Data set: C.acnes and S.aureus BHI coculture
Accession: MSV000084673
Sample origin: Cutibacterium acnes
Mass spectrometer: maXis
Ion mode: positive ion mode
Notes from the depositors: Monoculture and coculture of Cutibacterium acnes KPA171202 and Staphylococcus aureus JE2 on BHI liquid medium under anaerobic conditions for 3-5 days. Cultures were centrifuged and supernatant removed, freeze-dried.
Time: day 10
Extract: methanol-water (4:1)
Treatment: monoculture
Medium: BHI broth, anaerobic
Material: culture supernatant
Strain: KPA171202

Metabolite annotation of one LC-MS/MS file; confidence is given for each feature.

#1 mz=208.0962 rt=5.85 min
103.0537 = 30 [C8H7+]
115.0561 = 6
117.0563 = 12 [C8H7N+•]
118.0639 = 42 [C8H8N+]
119.0651 = 7
120.0803 = 100 [C8H10N+]
121.0801 = 10
130.0651 = 79 [C9H8N+]
131.0697 = 13
132.0789 = 12
133.0831 = 6
142.0646 = 20 [C10H8N+]
143.0727 = 20 [C10H9N+•]
144.0798 = 10 [C10H10N+]
146.0587 = 16 [C9H8NO+]
154.0522 = 5
160.0759 = 7 [C10H10NO+]
170.0602 = 35
171.0606 = 8
188.0678 = 9
189.0756 = 5
195.0307 = 5
Result: Ion C11H14NO3+, likely [M+H]+ of C11H13NO3; structure open.

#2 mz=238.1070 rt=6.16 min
103.0543 = 13 [C8H7+]
120.0798 = 100 [C8H10N+ phenylalanine immonium]
121.0849 = 16
Result: [M+H]+ of C12H15NO4: N-lactoyl-phenylalanine, CC(O)C(=O)NC(Cc1ccccc1)C(=O)O.
Possible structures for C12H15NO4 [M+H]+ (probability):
- N-lactoyl-phenylalanine, CC(O)C(=O)NC(Cc1ccccc1)C(=O)O 0.91
- something else 0.09

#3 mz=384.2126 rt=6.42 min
142.0844 = 11
155.0835 = 4
169.1353 = 9
170.0822 = 8
170.1403 = 4
183.0816 = 4
215.1378 = 100 [C10H19N2O3+]
216.1398 = 10
239.1414 = 8 [C17H19O+]
267.1315 = 34
Result: Ion C18H30N3O6+, likely [M+H]+ of C18H29N3O6; structure open.

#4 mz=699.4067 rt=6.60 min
120.0794 = 6 [C8H10N+]
126.0559 = 4
186.1243 = 7
195.1117 = 10 [C10H15N2O2+]
197.1310 = 6 [C15H17+]
217.1334 = 16 [C13H17N2O+]
225.1201 = 5
227.1396 = 6
229.1544 = 25 [C11H21N2O3+]
230.1133 = 5 [C9H16N3O4+]
231.1211 = 6 [C11H19O5+]
241.0838 = 7
244.1284 = 5 [C10H18N3O4+]
245.1277 = 16 [C14H17N2O2+]
259.0915 = 10 [C10H15N2O6+]
259.1185 = 7 [C13H15N4O2+]
279.1705 = 13 [C18H21N3+•]
314.1849 = 7 [C18H24N3O2+]
324.1921 = 10
342.1826 = 8
354.1625 = 7
360.1930 = 11
376.2224 = 27 [C20H30N3O4+]
377.2275 = 6
473.2753 = 100
474.2769 = 26
483.2026 = 4
622.0272 = 12
Result: Ion C36H55N6O8+, likely [M+H]+ of C36H54N6O8; structure open.

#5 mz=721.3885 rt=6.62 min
136.0763 = 3
185.0905 = 3 [C8H13N2O3+]
186.1202 = 6 [C6H17N3NaO2+]
212.0974 = 3
214.1210 = 3 [C14H16NO+]
217.1237 = 3
229.1506 = 15 [C9H22N2NaO3+]
230.1131 = 7
230.1612 = 4
240.0948 = 3 [C8H15N3NaO4+]
244.1296 = 9 [C13H19NNaO2+]
245.1283 = 4
249.1308 = 3 [C10H18N4NaO2+]
256.1362 = 3 [C8H19N5NaO3+]
258.1014 = 3 [C17H12N3+]
279.1360 = 5 [C19H19O2+]
279.1714 = 4 [C18H24NaO+]
284.1234 = 4
313.1559 = 3
315.1659 = 5
376.2241 = 3
383.2292 = 3 [C21H32N2NaO3+]
461.2367 = 13
473.2747 = 4
590.2939 = 5
608.3055 = 32
609.3094 = 16
721.3875 = 100 [precursor]
Result: Ion C36H54N6NaO8+, likely [M+Na]+ of C36H54N6O8; structure open. Likely class: Polypeptides. This ion alone may not settle the call.

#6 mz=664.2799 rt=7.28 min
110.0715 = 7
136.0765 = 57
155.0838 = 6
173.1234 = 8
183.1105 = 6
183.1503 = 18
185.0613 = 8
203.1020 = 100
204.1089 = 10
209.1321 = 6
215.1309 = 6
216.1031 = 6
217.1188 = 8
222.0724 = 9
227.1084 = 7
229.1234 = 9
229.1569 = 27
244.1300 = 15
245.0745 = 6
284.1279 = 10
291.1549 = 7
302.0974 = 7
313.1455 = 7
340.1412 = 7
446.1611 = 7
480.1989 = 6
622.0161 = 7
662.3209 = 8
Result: No confident match or formula.

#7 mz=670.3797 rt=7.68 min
120.0806 = 7 [C8H10N+]
130.0512 = 6
157.0988 = 6
170.1136 = 9
185.0885 = 9
212.1075 = 6
215.1382 = 8 [C10H19N2O3+]
217.1318 = 25 [C13H17N2O+]
229.1533 = 15 [C11H21N2O3+]
235.0955 = 10 [C13H15O4+]
244.1267 = 8
245.1297 = 28
279.1651 = 10 [C10H23N4O5+]
295.1660 = 100 [C18H21N3O+•]
296.1719 = 9
314.1353 = 8
314.1866 = 17 [C20H26O3+•]
332.1460 = 28
342.1845 = 6
360.1911 = 8 [C19H26N3O4+]
376.2238 = 29
377.2227 = 5
392.2149 = 21 [C20H30N3O5+]
393.2230 = 5 [C17H33N2O8+]
399.2039 = 6
473.2767 = 74 [C30H37N2O3+]
474.2759 = 22
475.2834 = 6
Result: Ion C35H52N5O8+, likely [M+H]+ of C35H51N5O8; structure open.

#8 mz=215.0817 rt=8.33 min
108.0661 = 4
142.0615 = 6
168.1018 = 4
169.0755 = 100 [C11H9N2+]
170.0824 = 15 [C11H10N2+•]
185.0678 = 10
213.1109 = 11
Result: Ion C12H11N2O2+, likely [M+H]+ of C12H10N2O2; structure open.
Possible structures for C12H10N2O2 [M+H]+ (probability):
- 4,9-dihydro-3H-pyrido[3,4-b]indole-3-carboxylic acid, O=C(O)C1Cc2c([nH]c3ccccc23)C=N1 0.15
- 1H-perimidin-2-ylmethanediol, OC(O)C1=Nc2cccc3cccc(c23)N1 0.04
- 3,6-dihydropyrrolo[3,2-e]indol-2-ylmethyl formate, O=COCc1cc2c(ccc3[nH]ccc32)[nH]1 0.03
- something else 0.78

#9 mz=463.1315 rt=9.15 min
158.0661 = 4
167.0554 = 7
223.0634 = 37
225.0435 = 89
226.0419 = 19
227.0250 = 19
248.9909 = 4
280.1585 = 6
281.0521 = 8
283.0301 = 6
285.0105 = 9
299.0598 = 100 [C16H13NO3S+•]
300.0618 = 25
301.0575 = 6 [C16H8F3N2O+]
303.0176 = 4 [C15H6F3N2S+]
355.0725 = 9
418.1858 = 5
Result: The ion is C23H22F3N2O3S+.
